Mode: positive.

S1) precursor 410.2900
410.2931 (100) [precursor]
364.2853 (49) [C22H38NO3+ (CH2O2 lost)]
392.2806 (39) [C23H38NO4+ (H2O lost)]
81.0701 (33) [C6H9+]
166.0865 (28) [C9H12NO2+]
95.0857 (27) [C7H11+]
275.2004 (27) [C18H27O2+ (C5H13NO3 lost)]
93.0700 (22) [C7H9+]
105.0700 (18) [C8H9+]
133.1013 (17) [C10H13+]
91.0543 (17) [C7H7+]
79.0545 (16) [C6H7+]
119.0857 (16) [C9H11+]
250.1800 (15) [C15H24NO2+ (C8H16O3 lost)]
107.0856 (15) [C8H11+]
90.0551 (14) [C3H8NO2+]
322.2018 (13) [C18H28NO4+ (C5H12O lost)]
95.0493 (12) [C6H7O+]
159.1171 (12) [C12H15+]
336.2539 (12) [C20H34NO3+ (C3H6O2 lost)]
149.0964 (12) [C10H13O+]
145.1013 (10) [C11H13+]
Which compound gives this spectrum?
Composition C23H40NO5+; not identified further. Retention 623 s.

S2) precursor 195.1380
81.0701 (100) [C6H9+ (C6H10O2 lost)]
93.0700 (61) [C7H9+ (C5H10O2 lost)]
135.1169 (45) [C10H15+ (C2H4O2 lost)]
95.0856 (42) [C7H11+ (C5H8O2 lost)]
107.0856 (31) [C8H11+ (C4H8O2 lost)]
79.0545 (30) [C6H7+ (C6H12O2 lost)]
149.1326 (25) [C11H17+ (CH2O2 lost)]
91.0543 (21) [C7H7+ (C5H12O2 lost)]
195.1383 (21) [precursor]
177.1276 (21) [C12H17O+ (H2O lost)]
159.1170 (21) [C12H15+ (2 H2O lost)]
133.1013 (20) [C10H13+ (C2H6O2 lost)]
117.0700 (12) [C9H9+ (C3H10O2 lost)]
131.0856 (12) [C10H11+ (C2H8O2 lost)]
121.1013 (11) [C9H13+ (C3H6O2 lost)]
97.0649 (11) [C6H9O+ (C6H10O lost)]
105.0700 (10) [C8H9+ (C4H10O2 lost)]
135.0806 (10) [C9H11O+ (C3H8O lost)]
177.0550 (9)
83.0494 (9) [C5H7O+ (C7H12O lost)]
95.0494 (8) [C6H7O+ (C6H12O lost)]
81.0338 (8) [C5H5O+ (C7H14O lost)]
Identity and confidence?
Composition C12H19O2+; not identified further. Retention 625 s.

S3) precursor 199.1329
111.0442 (100) [C6H7O2+ (C5H12O lost)]
181.1224 (33) [C11H17O2+ (H2O lost)]
135.1169 (24) [C10H15+ (CH2O2 + H2O lost)]
125.0599 (23) [C7H9O2+ (C4H10O lost)]
107.0856 (22) [C8H11+ (C3H8O3 lost)]
163.1120 (22) [C11H15O+ (2 H2O lost)]
145.1014 (19) [C11H13+ (3 H2O lost)]
135.0806 (17) [C9H11O+ (C2H8O2 lost)]
93.0700 (16) [C7H9+ (C4H10O3 lost)]
157.1014 (14)
95.0856 (13) [C7H11+ (C4H8O3 lost)]
143.0857 (10)
83.0494 (10) [C5H7O+ (C6H12O2 lost)]
171.1172 (8)
81.0703 (7) [C6H9+ (C5H10O3 lost)]
153.1275 (7) [C10H17O+ (CH2O2 lost)]
105.0699 (6) [C8H9+ (C3H10O3 lost)]
74.0967 (6)
119.0858 (6) [C9H11+ (C2H8O3 lost)]
111.0806 (5) [C7H11O+ (C4H8O2 lost)]
79.0545 (5) [C6H7+ (C5H12O3 lost)]
109.1013 (5) [C8H13+ (C3H6O3 lost)]
What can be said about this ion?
Composition C11H19O3+; not identified further. Retention 626 s.

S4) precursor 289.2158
289.2162 (100) [precursor]
105.0700 (63) [C8H9+ (C11H20O2 lost)]
133.1013 (50) [C10H13+ (C9H16O2 lost)]
119.0857 (40) [C9H11+ (C10H18O2 lost)]
147.1170 (38) [C11H15+ (C8H14O2 lost)]
91.0543 (36) [C7H7+ (C12H22O2 lost)]
145.1014 (35) [C11H13+ (C8H16O2 lost)]
257.1902 (28) [C18H25O+ (CH4O lost)]
159.0808 (20) [C11H11O+ (C8H18O lost)]
131.0856 (18) [C10H11+ (C9H18O2 lost)]
81.0701 (18) [C6H9+]
159.1171 (17) [C12H15+ (C7H14O2 lost)]
93.0700 (16) [C7H9+ (C12H20O2 lost)]
79.0545 (14) [C6H7+]
95.0856 (13) [C7H11+ (C12H18O2 lost)]
107.0856 (13) [C8H11+ (C11H18O2 lost)]
117.0700 (11) [C9H9+ (C10H20O2 lost)]
173.1326 (10) [C13H17+ (C6H12O2 lost)]
161.1328 (9) [C12H17+ (C7H12O2 lost)]
83.0858 (9) [C6H11+]
271.1691 (8)
239.1794 (8) [C18H23+ (CH6O2 lost)]
Which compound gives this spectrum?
Composition C19H29O2+; not identified further. Retention 626 s.

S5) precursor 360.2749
173.1176 (100) [C9H17O3+ (C10H21NO2 lost)]
109.1014 (77) [C8H13+]
187.1330 (47) [C10H19O3+ (C9H19NO2 lost)]
107.0856 (46) [C8H11+]
81.0702 (34) [C6H9+]
93.0701 (31) [C7H9+]
275.2007 (31) [C18H27O2+ (CH11NO3 lost)]
79.0545 (31) [C6H7+]
155.1068 (28) [C9H15O2+]
95.0856 (28) [C7H11+]
125.0963 (26) [C8H13O+]
121.1012 (24) [C9H13+]
97.1014 (22) [C7H13+]
119.0857 (19) [C9H11+]
71.0496 (16) [C4H7O+]
203.1278 (16) [C10H19O4+ (C9H19NO lost)]
83.0858 (16) [C6H11+]
105.0700 (15) [C8H9+]
343.1660 (14)
133.1013 (14) [C10H13+]
145.1012 (13) [C11H13+]
91.0543 (12) [C7H7+]
Identity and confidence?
Likely formula C19H34O5 ([M+NH4]+, ion C19H38NO5+). Retention 627 s.

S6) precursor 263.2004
263.2008 (100) [precursor]
93.0700 (95) [C7H9+ (C10H18O2 lost)]
107.0856 (62) [C8H11+ (C9H16O2 lost)]
79.0545 (58) [C6H7+ (C11H20O2 lost)]
121.1013 (57) [C9H13+ (C8H14O2 lost)]
135.1169 (55) [C10H15+ (C7H12O2 lost)]
81.0701 (34) [C6H9+ (C11H18O2 lost)]
95.0856 (32) [C7H11+ (C10H16O2 lost)]
91.0544 (27) [C7H7+ (C10H20O2 lost)]
133.1014 (24) [C10H13+ (C7H14O2 lost)]
105.0700 (23) [C8H9+ (C9H18O2 lost)]
149.1327 (22) [C11H17+ (C6H10O2 lost)]
119.0856 (21) [C9H11+ (C8H16O2 lost)]
109.1012 (17) [C8H13+ (C9H14O2 lost)]
147.1169 (17) [C11H15+ (C6H12O2 lost)]
95.0493 (13) [C6H7O+ (C11H20O lost)]
83.0858 (10) [C6H11+ (C11H16O2 lost)]
161.1326 (10) [C12H17+ (C5H10O2 lost)]
131.0857 (9) [C10H11+ (C7H16O2 lost)]
171.1171 (9)
145.1015 (9) [C11H13+ (C6H14O2 lost)]
157.1018 (7)
Which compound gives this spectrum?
Composition C17H27O2+; not identified further. Retention 630 s.

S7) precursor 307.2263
275.2005 (100) [C18H27O2+ (CH4O lost)]
81.0701 (63) [C6H9+]
107.0856 (61) [C8H11+]
93.0700 (50) [C7H9+]
79.0545 (47) [C6H7+]
127.0391 (42)
91.0544 (41) [C7H7+]
103.0391 (41)
105.0700 (40) [C8H9+]
289.1798 (39)
119.0857 (36) [C9H11+ (C10H20O3 lost)]
85.0286 (36)
133.1013 (34) [C10H13+ (C9H18O3 lost)]
95.0856 (33) [C7H11+]
121.1012 (28) [C9H13+ (C10H18O3 lost)]
109.0649 (27) [C7H9O+ (C12H22O2 lost)]
307.2265 (26) [precursor]
149.0963 (26) [C10H13O+ (C9H18O2 lost)]
97.0649 (26) [C6H9O+]
83.0858 (25) [C6H11+]
131.0856 (24) [C10H11+ (C9H20O3 lost)]
145.1014 (24) [C11H13+ (C8H18O3 lost)]
Identity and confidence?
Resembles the [M+H-H2O]+ spectrum of FA 18:3;O2 (m/z 293.2111); the precursor differs by +CH2. Ion formula C19H31O3+. The link is tentative. Retention 632 s.

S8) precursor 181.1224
181.1225 (100) [precursor]
163.1120 (41) [C11H15O+ (H2O lost)]
135.1169 (35) [C10H15+ (CH2O2 lost)]
107.0856 (25) [C8H11+ (C3H6O2 lost)]
125.0598 (16) [C7H9O2+ (C4H8 lost)]
93.0700 (16) [C7H9+ (C4H8O2 lost)]
121.1013 (14) [C9H13+ (C2H4O2 lost)]
145.1013 (12) [C11H13+ (2 H2O lost)]
95.0856 (12) [C7H11+ (C4H6O2 lost)]
111.0442 (9) [C6H7O2+ (C5H10 lost)]
83.0493 (8)
139.0754 (6) [C8H11O2+ (C3H6 lost)]
121.0649 (6) [C8H9O+ (C3H8O lost)]
81.0701 (6) [C6H9+ (C5H8O2 lost)]
97.0649 (6) [C6H9O+ (C5H8O lost)]
79.0545 (6) [C6H7+ (C5H10O2 lost)]
163.0393 (4)
135.0807 (4)
119.0857 (4) [C9H11+ (C2H6O2 lost)]
123.0805 (4) [C8H11O+ (C3H6O lost)]
95.0492 (4)
91.0544 (3) [C7H7+ (C4H10O2 lost)]
Which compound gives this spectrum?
[M+H]+, C11H16O2, CC1(C)CCCC2(C)OC(=O)C=C12, Dihydroactinidiolide [level 2]. Retention 633 s.

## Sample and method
Organism listed for the study: Solanum lycopersicum
Mass spectrometer: Q Exactive
Material: soil
Method: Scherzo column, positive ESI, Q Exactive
Extract: methanol-water (1:1)
Study: Tomato Endophyte Positive Mode
